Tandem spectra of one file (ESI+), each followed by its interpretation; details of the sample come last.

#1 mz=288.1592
93.0702 [7] "C7H9+ (loss of C10H13NO3)"; 105.0701 [6] "C8H9+ (loss of C9H13NO3)"; 107.0857 [8] "C8H11+ (loss of C9H11NO3)"; 121.1012 [4]; 185.1321 [4] "C14H17+ (loss of C3H5NO3)"; 214.1590 [6] "C15H20N+ (loss of C2H2O3)"; 242.1538 [55] "C16H20NO+ (loss of CH2O2)"; 243.1571 [8]; 244.1693 [14] "C16H22NO+ (loss of CO2)"; 288.1592 [100] "C17H22NO3+ (precursor)"
Call: Composition C17H22NO3+; not identified further. Confidence 1.00. RT 481 s.

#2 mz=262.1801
93.0700 [15] "C7H9+ (loss of C9H15NO2)"; 119.0855 [14] "C9H11+ (loss of C7H13NO2)"; 121.1013 [52]; 145.1011 [12] "C11H13+ (loss of C5H11NO2)"; 159.1172 [11] "C12H15+ (loss of C4H9NO2)"; 189.1271 [10] "C13H17O+ (loss of C3H7NO)"; 203.1433 [32] "C14H19O+ (loss of C2H5NO)"; 231.1378 [93] "C15H19O2+ (loss of CH5N)"; 232.1414 [16]; 262.1802 [100] "C16H24NO2+ (precursor)"
Call: Composition C16H24NO2+; not identified further. Confidence 0.99. RT 481 s.

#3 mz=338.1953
105.0703 [19] "C8H9+"; 161.1325 [20] "C12H17+ (loss of C6H11NO5)"; 171.1168 [60] "C13H15+ (loss of C5H13NO5)"; 185.1328 [21] "C14H17+ (loss of C4H11NO5)"; 207.1379 [15] "C13H19O2+ (loss of C5H9NO3)"; 231.1378 [44] "C15H19O2+ (loss of C3H9NO3)"; 249.1483 [100] "C15H21O3+ (loss of C3H7NO2)"; 250.1519 [15]; 320.1842 [25] "C18H26NO4+ (loss of H2O)"; 338.1940 [56] "C18H28NO5+ (precursor)"
Call: Tentative composition C18H28NO5+. Confidence 0.77. RT 483 s.

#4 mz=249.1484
81.0703 [9] "C6H9+ (loss of C9H12O3)"; 93.0703 [14] "C7H9+ (loss of C8H12O3)"; 105.0700 [9] "C8H9+ (loss of C7H12O3)"; 109.0650 [13] "C7H9O+ (loss of C8H12O2)"; 119.0853 [10] "C9H11+ (loss of C6H10O3)"; 139.0753 [27] "C8H11O2+ (loss of C7H10O)"; 185.1324 [9] "C14H17+ (loss of CH2O2 + H2O)"; 203.1431 [11] "C14H19O+ (loss of CH2O2)"; 231.1378 [100] "C15H19O2+ (loss of H2O)"; 232.1418 [14]
Call: Composition C15H21O3+; not identified further. Confidence 1.00. RT 487 s.

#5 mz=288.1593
93.0702 [11] "C7H9+ (loss of C10H13NO3)"; 107.0858 [11] "C8H11+ (loss of C9H11NO3)"; 108.0445 [9] "C6H6NO+ (loss of C11H16O2)"; 154.0501 [8] "C7H8NO3+ (loss of C10H14)"; 188.1069 [7] "C12H14NO+ (loss of C5H8O2)"; 234.1125 [17] "C13H16NO3+ (loss of C4H6)"; 242.1539 [53] "C16H20NO+ (loss of CH2O2)"; 243.1572 [8]; 244.1694 [16] "C16H22NO+ (loss of CO2)"; 288.1593 [100] "C17H22NO3+ (precursor)"
Call: Composition C17H22NO3+; not identified further. Confidence 1.00. RT 488 s.

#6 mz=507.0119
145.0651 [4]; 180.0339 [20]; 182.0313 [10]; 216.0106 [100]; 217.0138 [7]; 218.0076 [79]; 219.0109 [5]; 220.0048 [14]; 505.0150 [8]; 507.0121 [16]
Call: No confident match or formula. RT 488 s.

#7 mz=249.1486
81.0702 [9] "C6H9+ (loss of C9H12O3)"; 93.0702 [14] "C7H9+ (loss of C8H12O3)"; 105.0701 [9] "C8H9+ (loss of C7H12O3)"; 109.0650 [12] "C7H9O+ (loss of C8H12O2)"; 119.0852 [10] "C9H11+ (loss of C6H10O3)"; 139.0752 [31] "C8H11O2+ (loss of C7H10O)"; 185.1322 [8] "C14H17+ (loss of CH2O2 + H2O)"; 203.1430 [13] "C14H19O+ (loss of CH2O2)"; 231.1378 [100] "C15H19O2+ (loss of H2O)"; 232.1417 [17]
Call: Composition C15H21O3+; not identified further. Confidence 1.00. RT 488 s.

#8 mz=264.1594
119.0856 [5] "C9H11+ (loss of C6H11NO3)"; 128.0704 [10] "C6H10NO2+ (loss of C9H12O)"; 156.0648 [6] "C7H10NO3+ (loss of C8H12)"; 161.1323 [6] "C12H17+ (loss of C3H5NO3)"; 173.0955 [6] "C12H13O+ (loss of C3H9NO2)"; 189.1273 [9] "C13H17O+ (loss of C2H5NO2)"; 194.1177 [5] "C11H16NO2+ (loss of C4H6O)"; 218.1537 [14] "C14H20NO+ (loss of CH2O2)"; 262.1812 [6]; 264.1593 [100] "C15H22NO3+ (precursor)"
Call: C15H22NO3+; most likely C15H21NO3 as [M+H]+. No structure assigned. Confidence 0.93. RT 488 s.

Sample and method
Organism or sample type: Dysidea (sponge)
Method: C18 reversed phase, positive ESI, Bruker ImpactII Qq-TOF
Material: frozen sponge tissue
Extract: dichloromethane-methanol (1:1)
Setting: Solomon Islands
Dataset: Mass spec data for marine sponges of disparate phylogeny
